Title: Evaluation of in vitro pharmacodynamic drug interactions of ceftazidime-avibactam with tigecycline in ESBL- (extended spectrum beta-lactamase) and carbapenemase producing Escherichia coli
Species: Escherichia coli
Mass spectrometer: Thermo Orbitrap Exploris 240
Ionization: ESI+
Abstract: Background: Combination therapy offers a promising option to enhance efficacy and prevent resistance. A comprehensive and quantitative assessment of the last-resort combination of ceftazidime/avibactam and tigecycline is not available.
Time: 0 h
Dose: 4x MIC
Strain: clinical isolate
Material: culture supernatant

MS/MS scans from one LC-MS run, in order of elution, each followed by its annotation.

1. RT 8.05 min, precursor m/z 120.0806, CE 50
120.0807=100.0 = C8H10N+ precursor; 105.0450=1.6; 103.0541=55.9 = C8H7+ loss of NH3; 95.0491=1.3; 93.0699=8.1 = C7H9+ loss of HCN; 91.0540=5.7 = C7H7+ loss of CH3N; 77.0384=4.5 = C6H5+ loss of C2H5N; 74.0599=3.8;
56.0493=3.7 = C3H6N+ loss of C5H4; 42.0338=2.2
Annotation: Composition C8H10N+; not identified further. May be an in-source fragment. Confidence 1.00.

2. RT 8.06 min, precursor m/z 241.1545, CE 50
241.1548=26.1 = C12H21N2O3+ precursor; 195.1491=7.8 = C11H19N2O+ loss of CH2O2; 176.9700=8.3; 170.2219=7.3; 130.0507=10.0 = C5H8NO3+ loss of C7H13N; 124.0728=8.2; 88.1075=7.3; 86.0965=56.0 = C5H12N+ loss of C7H9NO3;
84.0442=51.0 = C4H6NO+ loss of C8H15NO2; 82.0651=11.2 = C5H8N+ loss of C7H13NO3; 72.0807=100.0 = C4H10N+ loss of C8H11NO3; 70.0650=35.0 = C4H8N+ loss of C8H13NO3; 69.0701=10.8 = C5H9+ loss of C7H12N2O3; 55.0542=15.7 = C4H7+ loss of C8H14N2O3
Annotation: Composition C12H21N2O3+; not identified further. Likely class: Carboxylic acids and derivatives. Confidence 0.94.

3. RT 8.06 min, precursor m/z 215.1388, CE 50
170.1157=6.4; 86.0964=8.0 = C5H12N+ loss of C5H7NO3; 71.0684=64.3; 70.0651=100.0 = C4H8N+ loss of C6H11NO3
Annotation: C10H19N2O3+; most likely C10H18N2O3 as [M+H]+. No structure assigned. Likely class: Carboxylic acids and derivatives. Confidence 0.97.
Ranked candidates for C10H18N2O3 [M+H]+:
- 13% H-Pro-Val-OH, CC(C)C(NC(=O)C1CCCN1)C(=O)O
- 87% none of these

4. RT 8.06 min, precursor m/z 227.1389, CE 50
227.1401=32.3 = C11H19N2O3+ precursor; 181.1334=26.2 = C10H17N2O+ loss of CH2O2; 153.1390=15.9 = C9H17N2+ loss of C2H2O3; 114.0556=13.9 = C5H8NO2+ loss of C6H11NO; 113.0706=18.3 = C5H9N2O+ loss of C6H10O2; 98.0602=15.0 = C5H8NO+ loss of C6H11NO2; 86.0966=31.1 = C5H12N+ loss of C6H7NO3; 84.0443=15.8 = C4H6NO+ loss of C7H13NO2;
82.0653=16.1 = C5H8N+ loss of C6H11NO3; 72.0807=37.7 = C4H10N+ loss of C7H9NO3; 70.0651=100.0 = C4H8N+ loss of C7H11NO3; 68.0495=27.9 = C4H6N+ loss of C7H13NO3; 58.0649=87.4 = C3H8N+ loss of C8H11NO3
Annotation: C11H19N2O3+; most likely C11H18N2O3 as [M+H]+. No structure assigned. Likely class: Carboxylic acids and derivatives. Confidence 0.96.
Ranked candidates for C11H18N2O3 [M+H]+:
- 12% cyclo(L-Leu-L-4-Hyp), CC(C)CC1NC(=O)C2CC(O)CN2C1=O
- 10% CC(C)CC1NC(=O)C2C(O)CCN2C1=O
- 7% CCC(C)C1NC(=O)C2C(O)CCN2C1=O
- 4% CCC(C)C1NC(=O)C2CCC(O)N2C1=O
- 4% Staphyloamide A, CCC(C)C1NC(=O)C2(O)CCCN2C1=O
- 63% none of these

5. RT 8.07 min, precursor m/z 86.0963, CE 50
86.0963=96.0 = C5H12N+ precursor; 69.0698=28.0 = C5H9+ loss of NH3; 69.0334=2.5; 68.0495=2.0; 58.0651=4.6 = C3H8N+ loss of C2H4; 57.0572=8.6; 56.0495=2.4; 44.0494=100.0 = C2H6N+ loss of C3H6;
43.0542=30.6 = C3H7+ loss of C2H5N; 42.0337=3.7; 41.0385=31.7 = C3H5+ loss of C2H7N
Annotation: Composition C5H12N+; not identified further. Confidence 1.00.

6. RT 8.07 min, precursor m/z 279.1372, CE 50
215.1394=7.6 = C10H19N2O3+ loss of CH4OS; 180.1015=3.2; 166.0530=65.0 = C5H12NO3S+ loss of C6H11NO; 149.0265=11.1 = C5H9O3S+ loss of C6H14N2O; 130.0497=17.4 = C5H8NO3+ loss of C6H15NOS; 120.0807=15.3 = C8H10N+ loss of C3H13NO4S; 102.0545=7.9 = C4H8NO2+ loss of C7H15NO2S; 86.0963=100.0 = C5H12N+ loss of C6H11NO4S;
84.0442=17.8 = C4H6NO+ loss of C7H17NO3S; 75.0262=21.2; 74.0236=57.5 = C2H4NO2+; 70.0650=35.0 = C4H8N+; 69.0697=18.9 = C5H9+; 56.0494=24.5 = C3H6N+
Annotation: C11H23N2O4S+; most likely C11H22N2O4S as [M+H]+. No structure assigned. Likely class: Carboxylic acids and derivatives. Confidence 1.00.
Ranked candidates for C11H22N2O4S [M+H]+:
- 32% Ile-Met(O), CCC(C)C(N)C(=O)NC(CC[S+](C)[O-])C(=O)O
- 9% CC(C)CC(N)C(=O)NC(CCS(C)=O)C(=O)O
- 59% none of these

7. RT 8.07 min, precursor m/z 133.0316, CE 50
133.0320=29.3 = C5H9O2S+ precursor; 87.0998=18.8; 87.0261=100.0 = C4H7S+ loss of CH2O2; 85.0284=12.0 = C4H5O2+ loss of CH4S; 61.0105=90.7 = C2H5S+ loss of C3H4O2; 58.9950=10.8 = C2H3S+ loss of C3H6O2; 57.0334=8.6 = C3H5O+ loss of C2H4OS; 53.0384=5.1 = C4H5+ loss of CH4O2S;
44.9792=25.5 = CHS+ loss of C4H8O2
Annotation: Composition C5H9O2S+; not identified further. Confidence 1.00.

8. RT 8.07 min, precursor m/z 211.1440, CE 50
183.1132=6.3 = C9H15N2O2+ loss of C2H4; 162.0210=3.5; 137.1066=5.0 = C8H13N2+ loss of C3H6O2; 126.0542=7.7 = C6H8NO2+ loss of C5H11N; 111.0553=15.6 = C5H7N2O+ loss of C6H12O; 98.0599=100.0 = C5H8NO+ loss of C6H11NO; 86.0965=5.5 = C5H12N+ loss of C6H7NO2; 83.0603=5.4 = C4H7N2+ loss of C7H12O2;
72.0807=5.0 = C4H10N+ loss of C7H9NO2; 70.0650=79.1 = C4H8N+ loss of C7H11NO2; 56.0494=6.5 = C3H6N+ loss of C8H13NO2
Annotation: Composition C11H19N2O2+; not identified further. Likely class: Carboxylic acids and derivatives. Confidence 1.00.
